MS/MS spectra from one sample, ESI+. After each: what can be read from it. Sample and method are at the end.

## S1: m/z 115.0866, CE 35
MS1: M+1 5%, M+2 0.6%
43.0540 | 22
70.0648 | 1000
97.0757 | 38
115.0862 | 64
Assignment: The ion is C5H11N2O+. Eluted at 9.3 min.
Ranked candidates: 3-aminopiperidin-2-one, NC1CCCNC1=O as [M+H]+: 26%; Ornithine, NCCCC(N)C(=O)O as [M+H-H2O]+: 16%; prolinamide, NC(=O)C1CCCN1 as [M+H]+: 4%; not listed: 54%

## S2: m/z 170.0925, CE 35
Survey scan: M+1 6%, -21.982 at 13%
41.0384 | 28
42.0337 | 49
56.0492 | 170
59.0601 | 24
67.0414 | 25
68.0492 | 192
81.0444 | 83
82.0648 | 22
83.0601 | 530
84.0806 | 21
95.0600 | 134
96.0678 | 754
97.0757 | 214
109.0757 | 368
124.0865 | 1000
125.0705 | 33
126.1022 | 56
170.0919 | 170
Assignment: Putatively 1-Methyl-L-histidine (C7H11N3O2, [M+H]+): Cn1cnc(CC(N)C(=O)O)c1 Could also be 3-methylhistidine (Cn1cncc1CC(N)C(=O)O). Eluted at 9.3 min.

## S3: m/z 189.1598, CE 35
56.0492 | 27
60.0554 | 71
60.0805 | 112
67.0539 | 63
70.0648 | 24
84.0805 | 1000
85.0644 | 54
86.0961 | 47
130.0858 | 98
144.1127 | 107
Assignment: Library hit: Nepsilon,nepsilon,nepsilon-trimethyllysine; C9H20N2O2; [M+H]+; C[N+](C)(C)CCCCC(N)C(=O)[O-]. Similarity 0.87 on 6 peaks. Eluted at 9.2 min.

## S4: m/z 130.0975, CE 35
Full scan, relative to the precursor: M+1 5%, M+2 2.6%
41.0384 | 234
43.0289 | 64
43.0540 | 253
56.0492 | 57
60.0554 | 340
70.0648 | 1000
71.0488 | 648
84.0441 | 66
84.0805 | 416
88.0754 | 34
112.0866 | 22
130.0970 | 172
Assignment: The ion is C5H12N3O+. May be an in-source fragment. Eluted at 9.3 min.

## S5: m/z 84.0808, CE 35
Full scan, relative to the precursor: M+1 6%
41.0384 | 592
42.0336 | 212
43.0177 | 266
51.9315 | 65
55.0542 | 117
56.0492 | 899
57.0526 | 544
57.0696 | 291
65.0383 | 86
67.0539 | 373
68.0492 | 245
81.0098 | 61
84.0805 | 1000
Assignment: The ion is C5H10N+. May be an in-source fragment. Eluted at 9.3 min.

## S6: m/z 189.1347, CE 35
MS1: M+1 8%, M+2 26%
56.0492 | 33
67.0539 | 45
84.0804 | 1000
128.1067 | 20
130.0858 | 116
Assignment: C7H16N4O2, [M+H]+: Homoarginine or an isomer (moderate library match). NC(N)=NCCCCC(N)C(=O)O. Eluted at 9.2 min.

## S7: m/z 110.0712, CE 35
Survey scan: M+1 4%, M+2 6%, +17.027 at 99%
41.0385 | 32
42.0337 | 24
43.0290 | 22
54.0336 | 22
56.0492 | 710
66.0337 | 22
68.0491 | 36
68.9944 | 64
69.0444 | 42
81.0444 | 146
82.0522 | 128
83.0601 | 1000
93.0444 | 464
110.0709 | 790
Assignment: The ion is C5H8N3+. May be an in-source fragment. Eluted at 9.3 min.

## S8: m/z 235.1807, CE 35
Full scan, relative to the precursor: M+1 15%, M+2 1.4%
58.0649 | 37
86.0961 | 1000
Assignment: Likely formula C14H22N2O ([M+H]+, ion C14H23N2O+). Eluted at 9.3 min.

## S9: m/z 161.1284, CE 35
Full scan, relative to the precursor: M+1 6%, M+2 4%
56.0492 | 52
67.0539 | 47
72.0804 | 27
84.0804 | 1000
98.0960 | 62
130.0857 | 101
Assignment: [M+H]+ of N-Methyllysine (C7H16N2O2); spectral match. CNCCCCC(N)C(=O)O. Eluted at 9.2 min.

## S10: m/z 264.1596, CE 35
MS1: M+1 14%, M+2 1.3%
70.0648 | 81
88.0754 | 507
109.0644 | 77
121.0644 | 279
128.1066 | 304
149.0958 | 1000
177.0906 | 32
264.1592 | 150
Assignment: The ion is C15H22NO3+. Likely class: Organooxygen compounds. Eluted at 9.3 min.

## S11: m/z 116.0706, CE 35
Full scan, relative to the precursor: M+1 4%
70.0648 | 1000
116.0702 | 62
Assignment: The ion is C5H10NO2+. This ion alone may not settle the call. Eluted at 9.3 min.

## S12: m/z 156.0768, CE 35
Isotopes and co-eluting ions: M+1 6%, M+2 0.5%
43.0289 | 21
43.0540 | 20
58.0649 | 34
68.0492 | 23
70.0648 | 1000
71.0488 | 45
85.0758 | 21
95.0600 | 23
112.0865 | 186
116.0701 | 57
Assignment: The ion is C6H10N3O2+. Eluted at 9.3 min.

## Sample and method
Organism or sample type: Homo sapiens
MS platform: Thermo Orbitrap Fusion Lumos Tribrid
Treatment: CD19 CAR T cell therapy
Time: day 28 after CAR T infusion
Method: HILIC positive
Material: bone marrow serum
Clinical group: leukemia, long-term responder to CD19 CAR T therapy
Sample metadata: sample source: Bone marrow serum
Project: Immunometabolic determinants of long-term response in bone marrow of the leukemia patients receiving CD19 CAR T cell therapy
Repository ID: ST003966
